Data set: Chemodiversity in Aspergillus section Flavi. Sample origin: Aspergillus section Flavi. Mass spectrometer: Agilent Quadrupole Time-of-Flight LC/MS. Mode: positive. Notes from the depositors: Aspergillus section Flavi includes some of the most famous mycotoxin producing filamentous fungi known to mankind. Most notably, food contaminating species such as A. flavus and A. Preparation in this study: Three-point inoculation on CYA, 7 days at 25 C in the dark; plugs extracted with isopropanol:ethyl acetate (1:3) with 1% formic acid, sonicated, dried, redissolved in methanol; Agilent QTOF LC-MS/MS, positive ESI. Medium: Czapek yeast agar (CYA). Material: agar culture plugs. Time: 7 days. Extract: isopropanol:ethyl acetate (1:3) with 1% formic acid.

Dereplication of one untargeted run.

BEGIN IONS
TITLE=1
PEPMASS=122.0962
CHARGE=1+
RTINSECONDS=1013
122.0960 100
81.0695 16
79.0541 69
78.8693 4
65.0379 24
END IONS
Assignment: Ion formula C8H12N+; adduct and structure open.
Annotated peaks: 65.0379 C5H5+ (loss of C3H7N) | 79.0541 C6H7+ (loss of C2H5N) | 81.0695 C6H9+ (loss of C2H3N) | 122.0960 C8H12N+ precursor

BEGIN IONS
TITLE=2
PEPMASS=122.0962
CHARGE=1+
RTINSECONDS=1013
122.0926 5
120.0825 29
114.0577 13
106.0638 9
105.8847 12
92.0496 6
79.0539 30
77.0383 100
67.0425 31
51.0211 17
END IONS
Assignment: Ion C8H12N+, likely [M+H]+ of C8H11N; structure open.
Possible structures for C8H11N [M+H]+ (probability): 2-Ethylaniline, CCc1ccccc1N 0.30 | 2,5-Xylidine, Cc1ccc(C)c(N)c1 0.07 | 3,5-Xylidine, Cc1cc(C)cc(N)c1 0.04 | something else 0.59
Annotated peaks: 77.0383 C6H5+ (loss of C2H7N) | 79.0539 C6H7+ (loss of C2H5N) | 92.0496 C6H6N+ (loss of C2H6)

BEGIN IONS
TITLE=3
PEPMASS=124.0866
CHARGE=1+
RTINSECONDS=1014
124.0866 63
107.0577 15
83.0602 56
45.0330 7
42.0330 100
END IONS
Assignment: Ion formula C6H10N3+; adduct and structure open.
Annotated peaks: 42.0330 C2H4N+ (loss of C4H6N2) | 83.0602 C4H7N2+ (loss of C2H3N) | 124.0866 C6H10N3+ precursor

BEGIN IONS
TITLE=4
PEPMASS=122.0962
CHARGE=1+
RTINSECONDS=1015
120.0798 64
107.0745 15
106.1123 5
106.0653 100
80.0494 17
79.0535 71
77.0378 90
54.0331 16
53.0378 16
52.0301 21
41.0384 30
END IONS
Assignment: Ion C8H12N+, likely [M+H]+ of C8H11N; structure open. Likely class: Pyridines and derivatives.
Possible structures for C8H11N [M+H]+ (probability): 2,4,6-Trimethylpyridine, Cc1cc(C)nc(C)c1 0.22 | 2,3,6-trimethylpyridine, Cc1ccc(C)c(C)n1 0.06 | 2,3,5-Trimethylpyridine, Cc1cnc(C)c(C)c1 0.05 | 2,4,5-trimethylpyridine, Cc1cc(C)c(C)cn1 0.04 | something else 0.63
Annotated peaks: 41.0384 C3H5+ (loss of C5H7N) | 53.0378 C4H5+ (loss of C4H7N) | 54.0331 C3H4N+ (loss of C5H8) | 77.0378 C6H5+ (loss of C2H7N) | 79.0535 C6H7+ (loss of C2H5N) | 80.0494 C5H6N+ (loss of C3H6) | 106.0653 C7H8N+ (loss of CH4)

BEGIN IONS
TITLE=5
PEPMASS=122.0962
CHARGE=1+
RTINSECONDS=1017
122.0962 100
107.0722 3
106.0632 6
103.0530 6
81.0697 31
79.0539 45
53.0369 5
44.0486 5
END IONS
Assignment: Ion formula C8H12N+; adduct and structure open.
Annotated peaks: 44.0486 C2H6N+ (loss of C6H6) | 79.0539 C6H7+ (loss of C2H5N) | 81.0697 C6H9+ (loss of C2H3N) | 122.0962 C8H12N+ precursor

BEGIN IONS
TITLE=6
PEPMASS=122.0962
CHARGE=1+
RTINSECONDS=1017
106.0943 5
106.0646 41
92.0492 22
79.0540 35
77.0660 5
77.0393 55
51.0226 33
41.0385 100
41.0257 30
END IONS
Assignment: Ion C8H12N+, likely [M+H]+ of C8H11N; structure open.
Possible structures for C8H11N [M+H]+ (probability): 2,4,6-Trimethylpyridine, Cc1cc(C)nc(C)c1 0.27 | 2,3,6-trimethylpyridine, Cc1ccc(C)c(C)n1 0.06 | 2,3,5-Trimethylpyridine, Cc1cnc(C)c(C)c1 0.04 | something else 0.63
Annotated peaks: 41.0385 C3H5+ (loss of C5H7N) | 51.0226 C4H3+ (loss of C4H9N) | 77.0393 C6H5+ (loss of C2H7N) | 79.0540 C6H7+ (loss of C2H5N) | 92.0492 C6H6N+ (loss of C2H6) | 106.0646 C7H8N+ (loss of CH4)

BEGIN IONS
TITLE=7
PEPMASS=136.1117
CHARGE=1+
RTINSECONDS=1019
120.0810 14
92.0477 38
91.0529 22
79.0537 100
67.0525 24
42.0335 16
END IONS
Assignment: Ion formula C9H14N+; adduct and structure open.
Annotated peaks: 42.0335 C2H4N+ (loss of C7H10) | 79.0537 C6H7+ (loss of C3H7N) | 120.0810 C8H10N+ (loss of CH4)

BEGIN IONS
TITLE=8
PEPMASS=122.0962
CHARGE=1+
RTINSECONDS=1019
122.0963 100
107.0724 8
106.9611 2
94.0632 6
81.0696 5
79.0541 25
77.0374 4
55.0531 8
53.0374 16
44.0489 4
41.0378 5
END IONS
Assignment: Ion formula C8H12N+; adduct and structure open.
Annotated peaks: 41.0378 C3H5+ (loss of C5H7N) | 44.0489 C2H6N+ (loss of C6H6) | 53.0374 C4H5+ (loss of C4H7N) | 55.0531 C4H7+ (loss of C4H5N) | 77.0374 C6H5+ (loss of C2H7N) | 79.0541 C6H7+ (loss of C2H5N) | 81.0696 C6H9+ (loss of C2H3N) | 107.0724 C7H9N+• | 122.0963 C8H12N+ precursor
